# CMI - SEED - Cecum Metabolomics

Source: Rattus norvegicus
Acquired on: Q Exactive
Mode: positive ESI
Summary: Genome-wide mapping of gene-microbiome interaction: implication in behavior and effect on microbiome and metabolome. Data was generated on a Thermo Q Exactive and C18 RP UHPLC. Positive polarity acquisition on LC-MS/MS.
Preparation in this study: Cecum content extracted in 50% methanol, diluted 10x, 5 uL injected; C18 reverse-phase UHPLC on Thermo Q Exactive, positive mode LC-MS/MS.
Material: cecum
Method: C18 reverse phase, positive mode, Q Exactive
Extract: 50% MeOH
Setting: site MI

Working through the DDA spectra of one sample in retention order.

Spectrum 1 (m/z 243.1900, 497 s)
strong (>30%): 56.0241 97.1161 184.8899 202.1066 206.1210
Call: Unassigned.

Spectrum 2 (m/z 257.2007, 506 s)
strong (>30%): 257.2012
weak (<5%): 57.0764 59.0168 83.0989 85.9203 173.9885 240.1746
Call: Unknown.

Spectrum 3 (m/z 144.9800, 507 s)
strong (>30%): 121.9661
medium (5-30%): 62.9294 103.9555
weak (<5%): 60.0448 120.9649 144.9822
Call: No confident match or formula.

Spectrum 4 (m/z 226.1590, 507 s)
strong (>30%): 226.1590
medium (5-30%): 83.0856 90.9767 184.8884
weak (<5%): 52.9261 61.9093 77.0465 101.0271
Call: Unassigned.

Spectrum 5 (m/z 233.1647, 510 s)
strong (>30%): 233.1650 [C14H21N2O+ (precursor)]
medium (5-30%): 148.1119 [C10H14N+] 162.1278 [C11H16N+] 174.1280 [C12H16N+] 190.1590 [C13H20N+]
weak (<5%): 134.0964 [C9H12N+] 176.1426 [C12H18N+] 178.0570 188.1432 [C13H18N+] 191.1551 [C12H19N2+]
Call: C14H21N2O+; most likely C14H20N2O as [M+H]+. No structure assigned. Confidence 0.80.

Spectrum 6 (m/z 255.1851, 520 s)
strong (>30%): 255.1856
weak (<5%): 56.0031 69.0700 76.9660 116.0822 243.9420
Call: No confident match or formula.

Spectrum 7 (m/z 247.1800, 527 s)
strong (>30%): 247.1799 [C15H23N2O+ (precursor)]
medium (5-30%): 124.0874 148.1117 [C10H14N+] 176.1439 [C12H18N+] 188.1436 [C13H18N+] 202.1599 [C14H20N+]
weak (<5%): 58.0833 145.8091 162.1276 [C11H16N+]
Call: The ion is C15H23N2O+. Confidence 0.96.
Ranked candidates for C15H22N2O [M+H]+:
- 18% Sophocarpine, O=C1C=CCC2C3CCCN4CCCC(CN12)C34
- 8% CC(=O)NCCCCNCC=Cc1ccccc1
- 74% something else

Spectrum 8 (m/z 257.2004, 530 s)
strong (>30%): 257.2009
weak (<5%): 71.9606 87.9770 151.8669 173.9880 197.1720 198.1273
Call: No annotation.

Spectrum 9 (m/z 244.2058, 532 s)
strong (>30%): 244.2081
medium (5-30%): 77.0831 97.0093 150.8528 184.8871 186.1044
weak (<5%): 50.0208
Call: No annotation.

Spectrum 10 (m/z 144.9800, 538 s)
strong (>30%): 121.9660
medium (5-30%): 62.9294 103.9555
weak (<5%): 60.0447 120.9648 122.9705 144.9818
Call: Unknown.

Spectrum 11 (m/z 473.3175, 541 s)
strong (>30%): 249.0674 [C13H14O3P+] 305.1288 [C17H22O3P+] 361.1923 [C21H30O3P+]
medium (5-30%): 145.0159 235.8135 261.1211 362.1974 417.2557 [C25H38O3P+]
weak (<5%): 57.0704 [C4H9+] 268.6989
Call: C29H46O3P+; most likely C29H45O3P as [M+H]+. No structure assigned. Likely class: Benzene and substituted derivatives. Confidence 0.92.
Ranked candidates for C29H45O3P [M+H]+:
- 25% CC(C)(C)c1ccc(OP(C)(=O)Oc2ccc(C(C)(C)C)cc2C(C)(C)C)c(C(C)(C)C)c1
- 14% bis(2,4-ditert-butylphenyl) methyl phosphite, COP(Oc1ccc(C(C)(C)C)cc1C(C)(C)C)Oc1ccc(C(C)(C)C)cc1C(C)(C)C
- 11% Cc1cc(C(C)(C)C)c(OP(O)Oc2ccc(C(C)(C)C)cc2C(C)(C)C)c(C(C)(C)C)c1
- 50% something else

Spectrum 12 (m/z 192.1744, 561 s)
strong (>30%): 192.1745 [C13H22N+ (precursor)]
medium (5-30%): 148.1125 [C10H14N+] 150.1030
weak (<5%): 56.0505 149.1163
Call: The ion is C13H22N+. Confidence 0.96.

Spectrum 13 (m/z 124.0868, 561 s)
strong (>30%): 124.0868 [C6H10N3+ (precursor)]
medium (5-30%): 83.0604 [C4H7N2+]
weak (<5%): 82.0652 [C5H8N+] 84.0444 84.0556 [C3H6N3+] 107.0603 [C6H7N2+] 116.9716
Call: The ion is C6H10N3+. Likely class: Diazines. Confidence 1.00.

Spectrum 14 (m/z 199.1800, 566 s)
strong (>30%): 74.0966 [C4H12N+] 117.9595 199.1809 [C11H23N2O+ (precursor)]
medium (5-30%): 73.0864 100.0755 [C5H10NO+] 115.9637
Call: C11H23N2O+; most likely C11H22N2O as [M+H]+. No structure assigned. Likely class: Organic carbonic acids and derivatives. Confidence 0.94.
Ranked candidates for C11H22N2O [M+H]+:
- 19% 3-cyclohexyl-1,1-diethylurea, CCN(CC)C(=O)NC1CCCCC1
- 81% something else

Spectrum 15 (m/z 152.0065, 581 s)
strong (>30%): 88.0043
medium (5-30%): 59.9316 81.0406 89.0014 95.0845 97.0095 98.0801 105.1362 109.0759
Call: Unknown.

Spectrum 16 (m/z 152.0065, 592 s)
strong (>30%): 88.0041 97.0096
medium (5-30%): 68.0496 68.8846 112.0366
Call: No annotation.

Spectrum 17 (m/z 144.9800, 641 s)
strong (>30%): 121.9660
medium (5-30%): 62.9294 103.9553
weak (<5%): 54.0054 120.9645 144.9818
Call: Unknown.

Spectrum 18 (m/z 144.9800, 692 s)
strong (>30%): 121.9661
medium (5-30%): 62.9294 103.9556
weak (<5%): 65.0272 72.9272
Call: Unknown.

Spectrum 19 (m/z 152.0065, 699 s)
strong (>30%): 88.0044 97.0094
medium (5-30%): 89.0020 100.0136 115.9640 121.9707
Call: Not annotated.

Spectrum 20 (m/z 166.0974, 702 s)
strong (>30%): 124.0869 [C6H10N3+] 149.0708 [C8H9N2O+] 166.0973 [C8H12N3O+ (precursor)]
medium (5-30%): 84.0444 [C4H6NO+] 115.9640 125.0708 [C6H9N2O+] 125.0818 126.0661 [C5H8N3O+] 142.9664 148.0872 [C8H10N3+]
Call: The ion is C8H12N3O+. Confidence 0.93.

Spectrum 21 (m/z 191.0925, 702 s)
strong (>30%): 191.0927 [C9H11N4O+ (precursor)]
medium (5-30%): 108.0554 [C5H6N3+] 148.0867 [C8H10N3+] 149.0823 [C7H9N4+] 150.0660 [C7H8N3O+] 173.0823 [C9H9N4+]
weak (<5%): 107.0603 [C6H7N2+] 109.0396 [C5H5N2O+] 149.0706 [C8H9N2O+] 150.0772
Call: The ion is C9H11N4O+. Confidence 1.00.

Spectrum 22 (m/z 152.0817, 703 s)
strong (>30%): 110.0712 [C5H8N3+] 152.0815 [C7H10N3O+ (precursor)]
medium (5-30%): 68.0498 [C4H6N+] 83.0604 [C4H7N2+] 88.0042 97.0094 109.0760 [C6H9N2+] 111.0550 [C5H7N2O+] 124.0868 [C6H10N3+] 135.0550 [C7H7N2O+]
Call: The ion is C7H10N3O+. Confidence 1.00.

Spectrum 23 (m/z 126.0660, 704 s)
strong (>30%): 126.0661 [C5H8N3O+ (precursor)]
medium (5-30%): 84.0445 [C4H6NO+]
weak (<5%): 59.0609 [C2H7N2+] 83.0602 [C4H7N2+] 84.0556 [C3H6N3+] 84.0808 85.0396 [C3H5N2O+] 86.0350 97.0761 116.9719
Call: C5H8N3O+; most likely C5H7N3O as [M+H]+. No structure assigned. Confidence 0.94.
Ranked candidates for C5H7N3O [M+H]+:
- 29% 2-amino-4-hydroxy-6-methylpyrimidine, Cc1cc(O)nc(N)n1
- 71% something else

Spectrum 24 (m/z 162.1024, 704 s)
strong (>30%): 162.1024 [C9H12N3+ (precursor)]
medium (5-30%): 119.0602 [C7H7N2+] 122.0711 [C6H8N3+] 122.0837 [C7H10N2+•] 135.0915 [C8H11N2+]
weak (<5%): 112.9667 121.0758 [C7H9N2+] 134.0711 [C7H8N3+] 145.0759 [C9H9N2+] 146.0710 [C8H8N3+]
Call: The ion is C9H12N3+. Confidence 1.00.

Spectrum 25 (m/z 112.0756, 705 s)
strong (>30%): 70.0290 [C3H4NO+] 112.0757 [C6H10NO+ (precursor)]
medium (5-30%): 68.0497 [C4H6N+] 69.0451 70.0402 70.0654 [C4H8N+] 83.0605 84.0444 [C4H6NO+] 84.0557
weak (<5%): 71.0324
Call: C6H10NO+; most likely C6H9NO as [M+H]+. No structure assigned. Confidence 0.96.
Ranked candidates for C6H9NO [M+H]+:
- 8% N-Vinyl-2-pyrrolidone, C=CN1CCCC1=O
- 5% 2-methyl-3,5-dihydro-2H-pyridin-4-one, CC1CC(=O)CC=N1
- 4% Cc1nc(C)c(C)o1
- 3% 4-[(E)-prop-1-enyl]azetidin-2-one, CC=CC1CC(=O)N1
- 80% something else

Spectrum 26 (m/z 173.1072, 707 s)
strong (>30%): 173.1068 [C11H13N2+ (precursor)]
weak (<5%): 132.0807 [C9H10N+] 133.0757 [C8H9N2+] 157.0883 [C11H11N+•]
Call: The ion is C11H13N2+. Confidence 0.99.

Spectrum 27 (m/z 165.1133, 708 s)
strong (>30%): 83.0604 [C4H7N2+] 124.0868 [C6H10N3+] 148.0868 [C8H10N3+] 165.1134 [C8H13N4+ (precursor)]
medium (5-30%): 66.0341 [C4H4N+] 107.0603 [C6H7N2+] 123.0915 [C7H11N2+] 125.0710 125.0821 [C5H9N4+] 147.0916
Call: The ion is C8H13N4+. Confidence 1.00.

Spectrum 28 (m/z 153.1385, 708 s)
strong (>30%): 153.1385 [C9H17N2+ (precursor)]
weak (<5%): 70.0653 [C4H8N+] 71.0606 [C3H7N2+] 110.0839 111.0667 111.0917 [C6H11N2+] 112.0757 112.0869 135.0912 136.0866
Call: The ion is C9H17N2+. Confidence 0.98.

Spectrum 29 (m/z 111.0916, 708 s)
strong (>30%): 111.0915 [C6H11N2+ (precursor)]
medium (5-30%): 70.0653 [C4H8N+]
weak (<5%): 69.0450 [C3H5N2+] 83.0604 [C4H7N2+] 93.0447 94.0650
Call: The ion is C6H11N2+. Confidence 1.00.

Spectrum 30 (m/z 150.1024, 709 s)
strong (>30%): 150.1024 [C8H12N3+ (precursor)]
medium (5-30%): 69.0450 [C3H5N2+] 109.0760 [C6H9N2+] 110.0838 133.0759 [C8H9N2+]
weak (<5%): 83.0604 [C4H7N2+] 110.0600 122.0965 123.0914 [C7H11N2+] 134.0709 [C7H8N3+]
Call: The ion is C8H12N3+. Confidence 1.00.

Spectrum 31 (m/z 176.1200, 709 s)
strong (>30%): 176.1181 [C10H14N3+ (precursor)]
medium (5-30%): 135.0915 [C8H11N2+]
weak (<5%): 134.0709 [C7H8N3+] 134.0962 [C9H12N+] 136.0867 [C7H10N3+] 136.0991 [C8H12N2+•] 137.0945 [C7H11N3+•] 148.0867 [C8H10N3+] 159.0914 [C10H11N2+] 161.0943 [C9H11N3+•]
Call: The ion is C10H14N3+. Confidence 0.92.

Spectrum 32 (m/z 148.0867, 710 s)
strong (>30%): 148.0867 [C8H10N3+ (precursor)]
medium (5-30%): 107.0603 [C6H7N2+] 123.9643
weak (<5%): 64.9276 66.0342 [C4H4N+] 80.0494 [C5H6N+] 121.0761 [C7H9N2+] 124.9681 125.0707 132.0806
Call: The ion is C8H10N3+. Confidence 1.00.

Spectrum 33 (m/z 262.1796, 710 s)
strong (>30%): 262.1796 [C16H24NO2+ (precursor)]
medium (5-30%): 57.0703 [C4H9+] 58.0656 [C3H8N+] 189.0912 [C12H13O2+]
weak (<5%): 50.9822 90.9763 115.1159 172.1036 221.7775 245.1535 [C16H21O2+]
Call: The ion is C16H24NO2+. Confidence 1.00.

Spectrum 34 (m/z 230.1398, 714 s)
strong (>30%): 230.1403 [C12H16N5+ (precursor)]
medium (5-30%): 124.0869 [C6H10N3+] 148.0872 [C8H10N3+] 189.1132 [C10H13N4+]
weak (<5%): 58.0654 [C3H8N+] 84.9597 149.0822 [C7H9N4+] 190.0973 192.9105 213.1131 [C12H13N4+]
Call: Best ion formula, uncertain: C12H16N5+. Confidence 0.66.
